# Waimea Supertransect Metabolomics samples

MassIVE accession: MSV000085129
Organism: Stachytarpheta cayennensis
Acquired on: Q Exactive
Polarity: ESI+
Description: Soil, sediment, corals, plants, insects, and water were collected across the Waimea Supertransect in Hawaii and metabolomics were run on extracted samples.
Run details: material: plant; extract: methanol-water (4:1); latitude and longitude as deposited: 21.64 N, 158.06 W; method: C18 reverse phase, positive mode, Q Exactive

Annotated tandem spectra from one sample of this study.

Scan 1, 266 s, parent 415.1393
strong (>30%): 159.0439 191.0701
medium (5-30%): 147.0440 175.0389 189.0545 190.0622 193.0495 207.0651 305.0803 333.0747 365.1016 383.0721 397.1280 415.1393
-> Composition C22H23O8+; not identified further. Estimated probability 1.00.
Peaks: 415.1393: C22H23O8+ (precursor); 397.1280: C22H21O7+; 365.1016: C21H17O6+; 207.0651: C11H11O4+; 193.0495: C10H9O4+; 191.0701: C11H11O3+; 189.0545: C11H9O3+; 175.0389: C10H7O3+; 159.0439: C10H7O2+; 147.0440: C9H7O2+

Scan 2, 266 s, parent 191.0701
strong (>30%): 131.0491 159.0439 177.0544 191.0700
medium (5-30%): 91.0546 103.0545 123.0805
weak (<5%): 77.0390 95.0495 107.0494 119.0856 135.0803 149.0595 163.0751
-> Composition C11H11O3+; not identified further. Estimated probability 1.00.
Peaks: 191.0700: C11H11O3+ (precursor); 177.0544: C10H9O3+; 163.0751: C10H11O2+; 159.0439: C10H7O2+; 131.0491: C9H7O+; 119.0856: C9H11+; 107.0494: C7H7O+; 103.0545: C8H7+; 91.0546: C7H7+

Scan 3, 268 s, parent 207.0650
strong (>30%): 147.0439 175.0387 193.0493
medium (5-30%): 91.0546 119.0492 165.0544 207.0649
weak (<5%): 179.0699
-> Composition C11H11O4+; not identified further. Estimated probability 1.00.
Peaks: 207.0649: C11H11O4+ (precursor); 193.0493: C10H9O4+; 175.0387: C10H7O3+; 165.0544: C9H9O3+; 147.0439: C9H7O2+; 119.0492: C8H7O+; 91.0546: C7H7+

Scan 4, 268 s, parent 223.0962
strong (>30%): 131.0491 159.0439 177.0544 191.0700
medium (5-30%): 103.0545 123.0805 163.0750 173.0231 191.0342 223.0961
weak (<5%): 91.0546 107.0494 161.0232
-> C12H15O4+; most likely C12H14O4 as [M+H]+. No structure assigned. Estimated probability 0.91.
Peaks: 223.0961: C12H15O4+ (precursor); 191.0700: C11H11O3+; 177.0544: C10H9O3+; 163.0750: C10H11O2+; 159.0439: C10H7O2+; 131.0491: C9H7O+; 123.0805: C8H11O+; 103.0545: C8H7+; 91.0546: C7H7+
Possible structures for C12H14O4 [M+H]+ (probability): dimethyl 2-benzylpropanedioate, COC(=O)C(Cc1ccccc1)C(=O)OC 0.06; dimethyl 3,3a,6,6a-tetrahydropentalene-1,4-dicarboxylate, COC(=O)C1=CCC2C(C(=O)OC)=CCC12 0.04; something else 0.90

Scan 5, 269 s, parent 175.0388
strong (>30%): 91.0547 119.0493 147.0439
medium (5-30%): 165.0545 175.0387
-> Composition C10H7O3+; not identified further. Estimated probability 1.00.
Peaks: 175.0387: C10H7O3+ (precursor); 147.0439: C9H7O2+; 119.0493: C8H7O+; 91.0547: C7H7+

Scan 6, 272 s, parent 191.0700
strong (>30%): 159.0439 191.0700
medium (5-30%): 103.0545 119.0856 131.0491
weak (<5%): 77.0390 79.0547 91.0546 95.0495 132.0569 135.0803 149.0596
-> Composition C11H11O3+; not identified further. Estimated probability 1.00.
Peaks: 191.0700: C11H11O3+ (precursor); 159.0439: C10H7O2+; 131.0491: C9H7O+; 119.0856: C9H11+; 103.0545: C8H7+; 95.0495: C6H7O+

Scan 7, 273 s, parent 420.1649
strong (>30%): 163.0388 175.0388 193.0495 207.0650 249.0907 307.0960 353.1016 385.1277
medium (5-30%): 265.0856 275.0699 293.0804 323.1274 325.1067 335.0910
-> C21H26NO8+; most likely C21H22O8 as [M+NH4]+. No structure assigned. Estimated probability 0.99.
Peaks: 353.1016: C20H17O6+; 275.0699: C18H11O3+; 207.0650: C11H11O4+; 193.0495: C10H9O4+; 175.0388: C10H7O3+; 163.0388: C9H7O3+

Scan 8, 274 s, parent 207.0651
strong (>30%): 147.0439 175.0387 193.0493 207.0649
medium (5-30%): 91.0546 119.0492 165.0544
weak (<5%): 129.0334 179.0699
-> Composition C11H11O4+; not identified further. Estimated probability 1.00.
Peaks: 207.0649: C11H11O4+ (precursor); 193.0493: C10H9O4+; 175.0387: C10H7O3+; 165.0544: C9H9O3+; 147.0439: C9H7O2+; 119.0492: C8H7O+; 91.0546: C7H7+

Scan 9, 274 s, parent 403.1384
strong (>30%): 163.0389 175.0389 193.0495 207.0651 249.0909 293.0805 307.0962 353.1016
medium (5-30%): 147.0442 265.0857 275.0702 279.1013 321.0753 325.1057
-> C21H23O8+; most likely C21H22O8 as [M+H]+. No structure assigned. Estimated probability 0.87.
Peaks: 353.1016: C20H17O6+; 307.0962: C19H15O4+; 293.0805: C18H13O4+; 279.1013: C18H15O3+; 275.0702: C18H11O3+; 265.0857: C17H13O3+; 249.0909: C17H13O2+; 207.0651: C11H11O4+; 193.0495: C10H9O4+; 175.0389: C10H7O3+; 163.0389: C9H7O3+; 147.0442: C9H7O2+

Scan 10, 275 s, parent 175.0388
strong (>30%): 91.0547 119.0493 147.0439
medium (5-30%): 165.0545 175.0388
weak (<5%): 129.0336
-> Composition C10H7O3+; not identified further. Estimated probability 1.00.
Peaks: 175.0388: C10H7O3+ (precursor); 147.0439: C9H7O2+; 119.0493: C8H7O+; 91.0547: C7H7+

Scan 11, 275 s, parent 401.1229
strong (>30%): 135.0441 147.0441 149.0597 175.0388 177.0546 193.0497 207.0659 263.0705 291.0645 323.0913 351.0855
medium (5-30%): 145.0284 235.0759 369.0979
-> C21H21O8+; most likely C21H20O8 as [M+H]+. No structure assigned. Estimated probability 0.73.
Peaks: 369.0979: C20H17O7+; 323.0913: C19H15O5+; 263.0705: C17H11O3+; 235.0759: C16H11O2+; 207.0659: C11H11O4+; 193.0497: C10H9O4+; 177.0546: C10H9O3+; 175.0388: C10H7O3+; 149.0597: C9H9O2+; 147.0441: C9H7O2+; 145.0284: C9H5O2+; 135.0441: C8H7O2+

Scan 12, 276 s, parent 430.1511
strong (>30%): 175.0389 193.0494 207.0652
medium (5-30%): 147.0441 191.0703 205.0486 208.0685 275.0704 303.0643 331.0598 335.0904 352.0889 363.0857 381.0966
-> Composition C22H24NO8+; not identified further. Estimated probability 0.98.
Peaks: 381.0966: C21H17O7+; 331.0598: C20H11O5+; 207.0652: C11H11O4+; 193.0494: C10H9O4+; 191.0703: C11H11O3+; 175.0389: C10H7O3+; 147.0441: C9H7O2+

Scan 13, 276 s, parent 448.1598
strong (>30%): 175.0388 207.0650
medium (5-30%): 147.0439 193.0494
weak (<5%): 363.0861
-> Tentative composition C22H26NO9+. Estimated probability 0.73.
Peaks: 207.0650: C11H11O4+; 193.0494: C10H9O4+; 175.0388: C10H7O3+; 147.0439: C9H7O2+

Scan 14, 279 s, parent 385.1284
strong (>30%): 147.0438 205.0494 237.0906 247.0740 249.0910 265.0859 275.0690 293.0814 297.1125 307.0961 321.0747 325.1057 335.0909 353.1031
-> Composition C21H21O7+; not identified further. Estimated probability 0.99.
Peaks: 353.1031: C20H17O6+; 297.1125: C18H17O4+; 293.0814: C18H13O4+; 265.0859: C17H13O3+; 249.0910: C17H13O2+; 237.0906: C16H13O2+; 205.0494: C11H9O4+; 147.0438: C9H7O2+

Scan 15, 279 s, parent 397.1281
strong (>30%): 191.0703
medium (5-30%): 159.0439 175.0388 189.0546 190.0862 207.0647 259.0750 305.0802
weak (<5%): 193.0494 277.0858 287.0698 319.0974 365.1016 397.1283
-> Composition C22H21O7+; not identified further. Estimated probability 0.97.
Peaks: 397.1283: C22H21O7+ (precursor); 365.1016: C21H17O6+; 277.0858: C18H13O3+; 259.0750: C18H11O2+; 207.0647: C11H11O4+; 193.0494: C10H9O4+; 191.0703: C11H11O3+; 189.0546: C11H9O3+; 175.0388: C10H7O3+; 159.0439: C10H7O2+
Possible structures for C22H20O7 [M+H]+ (probability): Preussomerin YT2, COC1CCC23Oc4cccc5c4C(Oc4ccc(O)c1c42)(O3)C(OC)CC5=O 0.13; COC(=O)C1=COC2OC3C(=Cc4ccc(C)c(OC)c4)C(=O)OC34C=CC1C24 0.03; something else 0.84

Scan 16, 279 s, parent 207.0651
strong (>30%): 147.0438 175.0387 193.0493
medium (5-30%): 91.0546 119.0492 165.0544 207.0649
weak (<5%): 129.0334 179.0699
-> Composition C11H11O4+; not identified further. Estimated probability 1.00.
Peaks: 207.0649: C11H11O4+ (precursor); 193.0493: C10H9O4+; 175.0387: C10H7O3+; 165.0544: C9H9O3+; 147.0438: C9H7O2+; 119.0492: C8H7O+; 91.0546: C7H7+

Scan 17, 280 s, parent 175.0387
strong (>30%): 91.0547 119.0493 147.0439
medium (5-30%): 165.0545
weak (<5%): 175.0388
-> Composition C10H7O3+; not identified further. Estimated probability 1.00.
Peaks: 175.0388: C10H7O3+ (precursor); 147.0439: C9H7O2+; 119.0493: C8H7O+; 91.0547: C7H7+

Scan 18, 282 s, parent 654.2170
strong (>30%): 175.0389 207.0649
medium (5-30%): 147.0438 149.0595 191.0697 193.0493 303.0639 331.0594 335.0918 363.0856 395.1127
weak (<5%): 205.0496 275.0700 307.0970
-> C33H36NO13+; most likely C33H32O13 as [M+NH4]+. No structure assigned. Estimated probability 0.90.
Peaks: 395.1127: C22H19O7+; 335.0918: C20H15O5+; 307.0970: C19H15O4+; 207.0649: C11H11O4+; 205.0496: C11H9O4+; 193.0493: C10H9O4+; 191.0697: C11H11O3+; 175.0389: C10H7O3+; 149.0595: C9H9O2+; 147.0438: C9H7O2+

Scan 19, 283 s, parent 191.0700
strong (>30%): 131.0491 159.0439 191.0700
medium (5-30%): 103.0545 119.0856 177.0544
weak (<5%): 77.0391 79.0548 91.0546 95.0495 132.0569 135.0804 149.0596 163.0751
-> Composition C11H11O3+; not identified further. Estimated probability 1.00.
Peaks: 191.0700: C11H11O3+ (precursor); 177.0544: C10H9O3+; 159.0439: C10H7O2+; 131.0491: C9H7O+; 119.0856: C9H11+; 103.0545: C8H7+

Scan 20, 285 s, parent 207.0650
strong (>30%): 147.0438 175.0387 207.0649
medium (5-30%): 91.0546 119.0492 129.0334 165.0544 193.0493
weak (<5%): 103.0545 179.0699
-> Composition C11H11O4+; not identified further. Estimated probability 1.00.
Peaks: 207.0649: C11H11O4+ (precursor); 193.0493: C10H9O4+; 175.0387: C10H7O3+; 165.0544: C9H9O3+; 147.0438: C9H7O2+; 129.0334: C9H5O+; 119.0492: C8H7O+; 91.0546: C7H7+

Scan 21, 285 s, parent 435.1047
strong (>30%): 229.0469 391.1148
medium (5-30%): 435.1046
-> Composition C22H20NaO8+; not identified further. Estimated probability 0.94.
Peaks: 435.1046: C22H20NaO8+ (precursor); 391.1148: C21H20NaO6+; 229.0469: C11H10NaO4+

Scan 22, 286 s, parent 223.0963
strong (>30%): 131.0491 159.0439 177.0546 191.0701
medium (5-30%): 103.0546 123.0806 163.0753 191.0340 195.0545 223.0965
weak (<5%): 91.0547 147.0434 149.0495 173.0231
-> C12H15O4+; most likely C12H14O4 as [M+H]+. No structure assigned. Estimated probability 0.91.
Peaks: 223.0965: C12H15O4+ (precursor); 191.0701: C11H11O3+; 177.0546: C10H9O3+; 163.0753: C10H11O2+; 159.0439: C10H7O2+; 131.0491: C9H7O+; 123.0806: C8H11O+; 103.0546: C8H7+; 91.0547: C7H7+
Possible structures for C12H14O4 [M+H]+ (probability): dimethyl 2-benzylpropanedioate, COC(=O)C(Cc1ccccc1)C(=O)OC 0.06; dimethyl 3,3a,6,6a-tetrahydropentalene-1,4-dicarboxylate, COC(=O)C1=CCC2C(C(=O)OC)=CCC12 0.04; something else 0.90

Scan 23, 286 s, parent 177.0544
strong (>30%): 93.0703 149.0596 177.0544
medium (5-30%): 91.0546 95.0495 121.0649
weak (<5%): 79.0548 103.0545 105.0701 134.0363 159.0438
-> Composition C10H9O3+; not identified further. Estimated probability 1.00.
Peaks: 177.0544: C10H9O3+ (precursor); 149.0596: C9H9O2+; 121.0649: C8H9O+; 105.0701: C8H9+; 95.0495: C6H7O+; 93.0703: C7H9+; 91.0546: C7H7+

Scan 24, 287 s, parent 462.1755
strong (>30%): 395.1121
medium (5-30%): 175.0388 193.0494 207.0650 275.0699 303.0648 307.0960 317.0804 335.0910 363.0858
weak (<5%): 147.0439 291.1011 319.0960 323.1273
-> C23H28NO9+; most likely C23H24O9 as [M+NH4]+. No structure assigned. Estimated probability 0.98.
Peaks: 395.1121: C22H19O7+; 207.0650: C11H11O4+; 193.0494: C10H9O4+; 175.0388: C10H7O3+; 147.0439: C9H7O2+

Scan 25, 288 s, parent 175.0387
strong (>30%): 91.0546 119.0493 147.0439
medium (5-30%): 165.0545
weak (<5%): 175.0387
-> Composition C10H7O3+; not identified further. Estimated probability 1.00.
Peaks: 175.0387: C10H7O3+ (precursor); 147.0439: C9H7O2+; 119.0493: C8H7O+; 91.0546: C7H7+

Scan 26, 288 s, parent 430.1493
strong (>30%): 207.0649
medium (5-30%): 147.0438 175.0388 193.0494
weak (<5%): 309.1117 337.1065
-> Composition C22H24NO8+; not identified further. Estimated probability 0.98.
Peaks: 207.0649: C11H11O4+; 193.0494: C10H9O4+; 175.0388: C10H7O3+; 147.0438: C9H7O2+

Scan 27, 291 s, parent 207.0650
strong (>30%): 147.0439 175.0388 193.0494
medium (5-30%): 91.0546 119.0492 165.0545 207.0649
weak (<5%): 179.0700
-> Composition C11H11O4+; not identified further. Estimated probability 1.00.
Peaks: 207.0649: C11H11O4+ (precursor); 193.0494: C10H9O4+; 175.0388: C10H7O3+; 165.0545: C9H9O3+; 147.0439: C9H7O2+; 119.0492: C8H7O+; 91.0546: C7H7+

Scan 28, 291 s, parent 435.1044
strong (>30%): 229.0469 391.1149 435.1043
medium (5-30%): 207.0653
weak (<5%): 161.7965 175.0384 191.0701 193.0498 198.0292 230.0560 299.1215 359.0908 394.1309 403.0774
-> Composition C22H20NaO8+; not identified further. Estimated probability 0.94.
Peaks: 435.1043: C22H20NaO8+ (precursor); 391.1149: C21H20NaO6+; 229.0469: C11H10NaO4+; 207.0653: C11H11O4+

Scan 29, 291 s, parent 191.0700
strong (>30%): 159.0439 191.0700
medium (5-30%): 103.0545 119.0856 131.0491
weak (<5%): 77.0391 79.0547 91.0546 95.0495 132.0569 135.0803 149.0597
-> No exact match. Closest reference: Sinapyl alcohol, COc1cc(C=CCO)cc(OC)c1O ([M+H-H2O]+ 193.0859), shifted by -2.0157 (-H2). That gives C11H11O3+. Treat the relationship as a lead only.
Peaks: 191.0700: C11H11O3+ (precursor); 159.0439: C10H7O2+; 149.0597: C9H9O2+; 135.0803: C9H11O+; 131.0491: C9H7O+; 119.0856: C9H11+; 103.0545: C8H7+; 95.0495: C6H7O+; 91.0546: C7H7+; 79.0547: C6H7+; 77.0391: C6H5+

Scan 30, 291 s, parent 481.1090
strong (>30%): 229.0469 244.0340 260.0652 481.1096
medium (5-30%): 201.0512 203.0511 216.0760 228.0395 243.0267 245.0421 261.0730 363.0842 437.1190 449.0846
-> C23H22NaO10+; most likely C23H22O10 as [M+Na]+. No structure assigned. Estimated probability 0.96.
Peaks: 481.1096: C23H22NaO10+ (precursor); 449.0846: C22H18NaO9+; 363.0842: C19H16NaO6+; 261.0730: C12H14NaO5+; 260.0652: C12H13NaO5+•; 245.0421: C11H10NaO5+; 244.0340: C11H9NaO5+•; 243.0267: C11H8NaO5+; 229.0469: C11H10NaO4+; 216.0760: C11H13NaO3+•
